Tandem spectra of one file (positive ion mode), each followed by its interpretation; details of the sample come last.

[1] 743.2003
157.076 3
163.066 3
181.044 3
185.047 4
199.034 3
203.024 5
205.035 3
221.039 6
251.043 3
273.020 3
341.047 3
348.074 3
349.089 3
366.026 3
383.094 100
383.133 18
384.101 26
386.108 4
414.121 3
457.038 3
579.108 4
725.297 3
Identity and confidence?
The ion is C30H40NaO20+. tR 0.7 min.

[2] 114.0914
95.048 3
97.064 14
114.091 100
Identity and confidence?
The ion is C6H12NO+. tR 0.8 min.

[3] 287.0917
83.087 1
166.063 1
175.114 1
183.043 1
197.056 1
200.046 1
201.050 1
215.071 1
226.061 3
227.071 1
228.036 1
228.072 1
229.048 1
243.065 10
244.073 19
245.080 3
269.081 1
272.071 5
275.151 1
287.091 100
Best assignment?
C16H14O5, seen as [M+H]+. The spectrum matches Lichexanthone, COc1cc(C)c2c(=O)c3c(O)cc(OC)cc3oc2c1 (MSI level 2). tR 6.1 min.

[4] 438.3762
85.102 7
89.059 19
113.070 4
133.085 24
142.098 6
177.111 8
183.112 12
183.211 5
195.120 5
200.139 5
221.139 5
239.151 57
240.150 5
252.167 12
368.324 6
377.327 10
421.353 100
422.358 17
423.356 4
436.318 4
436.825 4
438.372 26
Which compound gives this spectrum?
Likely formula C23H48O6 ([M+NH4]+, ion C23H52NO6+). Likely class: Organooxygen compounds. tR 6.7 min.
Chance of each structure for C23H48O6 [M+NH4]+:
  2-[2-[2-[2-(2-tridecoxyethoxy)ethoxy]ethoxy]ethoxy]ethanol, CCCCCCCCCCCCCOCCOCCOCCOCCOCCO (0.37)
  CCCCCCCCCCC(C)COCCOCCOCCOCCOCCO (in silico) (0.03)
  none of these (0.60)

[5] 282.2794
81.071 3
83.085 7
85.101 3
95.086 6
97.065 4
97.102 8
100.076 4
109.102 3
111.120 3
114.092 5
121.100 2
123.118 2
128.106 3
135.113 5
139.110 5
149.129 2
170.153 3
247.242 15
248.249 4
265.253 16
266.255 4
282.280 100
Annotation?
Likely formula C18H35NO ([M+H]+, ion C18H36NO+). tR 7.1 min.

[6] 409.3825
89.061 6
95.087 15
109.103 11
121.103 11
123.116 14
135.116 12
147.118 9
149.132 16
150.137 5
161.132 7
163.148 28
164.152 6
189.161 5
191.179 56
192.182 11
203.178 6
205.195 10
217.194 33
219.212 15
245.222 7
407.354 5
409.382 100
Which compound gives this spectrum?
The ion is C30H49+. tR 7.6 min.
Chance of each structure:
  beta-amyrin, CC1(C)CCC2(C)CCC3(C)C(=CCC4C5(C)CCC(O)C(C)(C)C5CCC43C)C2C1 as [M+H-H2O]+ (0.07)
  Dammarenediol II, CC(C)=CCCC(C)(O)C1CCC2(C)C1CCC1C3(C)CCC(O)C(C)(C)C3CCC12C as [M+H-2H2O]+ (0.06)
  none of these (0.87)
